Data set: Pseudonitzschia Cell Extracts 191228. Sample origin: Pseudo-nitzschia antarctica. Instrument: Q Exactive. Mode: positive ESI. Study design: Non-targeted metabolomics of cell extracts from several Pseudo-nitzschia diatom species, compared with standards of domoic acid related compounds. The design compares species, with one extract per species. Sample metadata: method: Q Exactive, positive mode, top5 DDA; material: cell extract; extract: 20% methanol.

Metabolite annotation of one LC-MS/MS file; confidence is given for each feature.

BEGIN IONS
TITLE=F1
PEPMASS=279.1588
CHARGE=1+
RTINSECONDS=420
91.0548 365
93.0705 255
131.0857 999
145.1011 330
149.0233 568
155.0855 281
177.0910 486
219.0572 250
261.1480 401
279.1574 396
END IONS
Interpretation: Composition C16H23O4+; not identified further.
Peak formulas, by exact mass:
  m/z 91.0548 C7H7+ (C9H16O4 lost)
  m/z 93.0705 C7H9+ (C9H14O4 lost)
  m/z 131.0857 C10H11+ (C6H12O4 lost)
  m/z 145.1011 C11H13+ (C5H10O4 lost)
  m/z 149.0233 C8H5O3+ (C8H18O lost)
  m/z 177.0910 C11H13O2+ (C5H10O2 lost)
  m/z 279.1574 precursor

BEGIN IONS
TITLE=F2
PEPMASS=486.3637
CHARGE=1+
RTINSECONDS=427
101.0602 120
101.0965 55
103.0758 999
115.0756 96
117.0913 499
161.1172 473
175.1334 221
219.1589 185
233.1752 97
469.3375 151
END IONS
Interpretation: Likely formula C23H48O9 ([M+NH4]+, ion C23H52NO9+).
Peak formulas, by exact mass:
  m/z 101.0602 C5H9O2+
  m/z 101.0965 C6H13O+
  m/z 103.0758 C5H11O2+
  m/z 115.0756 C6H11O2+
  m/z 117.0913 C6H13O2+
  m/z 161.1172 C8H17O3+
  m/z 175.1334 C9H19O3+
  m/z 219.1589 C11H23O4+
  m/z 233.1752 C12H25O4+
  m/z 469.3375 C23H49O9+ (NH3 lost)

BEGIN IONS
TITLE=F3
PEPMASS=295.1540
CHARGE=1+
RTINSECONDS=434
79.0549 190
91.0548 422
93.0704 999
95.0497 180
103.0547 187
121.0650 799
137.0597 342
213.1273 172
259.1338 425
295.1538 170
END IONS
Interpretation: Likely formula C16H22O5 ([M+H]+, ion C16H23O5+).
Peak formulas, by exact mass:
  m/z 79.0549 C6H7+
  m/z 91.0548 C7H7+
  m/z 93.0704 C7H9+
  m/z 95.0497 C6H7O+
  m/z 103.0547 C8H7+ (C8H16O5 lost)
  m/z 121.0650 C8H9O+ (C8H14O4 lost)
  m/z 137.0597 C8H9O2+ (C8H14O3 lost)
  m/z 213.1273 C15H17O+ (CH6O4 lost)
  m/z 259.1338 C16H19O3+ (2 H2O lost)
  m/z 295.1538 precursor

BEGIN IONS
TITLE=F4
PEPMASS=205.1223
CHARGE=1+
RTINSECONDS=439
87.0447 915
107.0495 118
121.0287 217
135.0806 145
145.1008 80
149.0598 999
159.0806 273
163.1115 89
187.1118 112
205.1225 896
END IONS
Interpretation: Composition C13H17O2+; not identified further.
Peak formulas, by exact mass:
  m/z 87.0447 C4H7O2+ (C9H10 lost)
  m/z 107.0495 C7H7O+ (C6H10O lost)
  m/z 121.0287 C7H5O2+ (C6H12 lost)
  m/z 135.0806 C9H11O+ (C4H6O lost)
  m/z 145.1008 C11H13+ (C2H4O2 lost)
  m/z 149.0598 C9H9O2+ (C4H8 lost)
  m/z 159.0806 C11H11O+ (C2H6O lost)
  m/z 163.1115 C11H15O+ (C2H2O lost)
  m/z 187.1118 C13H15O+ (H2O lost)
  m/z 205.1225 precursor

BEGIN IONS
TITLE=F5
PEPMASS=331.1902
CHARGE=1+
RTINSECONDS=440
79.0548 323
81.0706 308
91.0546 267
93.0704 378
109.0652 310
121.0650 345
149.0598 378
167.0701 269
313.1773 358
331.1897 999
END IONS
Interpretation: Composition C20H27O4+; not identified further.
Peak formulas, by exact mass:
  m/z 79.0548 C6H7+
  m/z 81.0706 C6H9+
  m/z 91.0546 C7H7+
  m/z 93.0704 C7H9+
  m/z 109.0652 C7H9O+
  m/z 121.0650 C8H9O+
  m/z 149.0598 C9H9O2+ (C11H18O2 lost)
  m/z 167.0701 C9H11O3+ (C11H16O lost)
  m/z 331.1897 precursor

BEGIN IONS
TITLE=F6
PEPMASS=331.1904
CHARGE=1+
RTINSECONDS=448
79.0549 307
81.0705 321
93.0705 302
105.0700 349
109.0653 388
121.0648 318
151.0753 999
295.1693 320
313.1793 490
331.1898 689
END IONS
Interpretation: Composition C20H27O4+; not identified further.
Peak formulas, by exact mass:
  m/z 79.0549 C6H7+
  m/z 81.0705 C6H9+
  m/z 93.0705 C7H9+
  m/z 105.0700 C8H9+
  m/z 109.0653 C7H9O+
  m/z 121.0648 C8H9O+
  m/z 151.0753 C9H11O2+ (C11H16O2 lost)
  m/z 295.1693 C20H23O2+ (2 H2O lost)
  m/z 331.1898 precursor

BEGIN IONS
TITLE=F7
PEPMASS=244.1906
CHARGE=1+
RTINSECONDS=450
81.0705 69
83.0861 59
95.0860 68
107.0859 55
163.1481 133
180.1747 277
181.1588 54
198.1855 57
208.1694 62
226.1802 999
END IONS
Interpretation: Likely formula C13H25NO3 ([M+H]+, ion C13H26NO3+).
Ranked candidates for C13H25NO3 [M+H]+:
  13-amino-13-oxotridecanoic acid, NC(=O)CCCCCCCCCCCC(=O)O (in silico): 21%
  something else: 79%
Peak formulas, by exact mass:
  m/z 81.0705 C6H9+ (C7H17NO3 lost)
  m/z 83.0861 C6H11+ (C7H15NO3 lost)
  m/z 95.0860 C7H11+ (C6H15NO3 lost)
  m/z 107.0859 C8H11+ (C5H15NO3 lost)
  m/z 163.1481 C12H19+ (CH7NO3 lost)
  m/z 180.1747 C12H22N+ (CH2O2 + H2O lost)
  m/z 181.1588 C12H21O+ (CH5NO2 lost)
  m/z 198.1855 C12H24NO+ (CH2O2 lost)
  m/z 208.1694 C13H22NO+ (2 H2O lost)
  m/z 226.1802 C13H24NO2+ (H2O lost)

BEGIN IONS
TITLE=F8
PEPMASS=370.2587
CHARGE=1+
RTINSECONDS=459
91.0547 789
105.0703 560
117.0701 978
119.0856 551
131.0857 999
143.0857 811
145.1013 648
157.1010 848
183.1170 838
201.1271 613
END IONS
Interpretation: Likely formula C20H32O5 ([M+NH4]+, ion C20H36NO5+).
Peak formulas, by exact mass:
  m/z 91.0547 C7H7+
  m/z 105.0703 C8H9+
  m/z 117.0701 C9H9+
  m/z 119.0856 C9H11+
  m/z 131.0857 C10H11+
  m/z 143.0857 C11H11+
  m/z 145.1013 C11H13+
  m/z 157.1010 C12H13+
  m/z 183.1170 C14H15+ (C6H21NO5 lost)
  m/z 201.1271 C14H17O+ (C6H19NO4 lost)
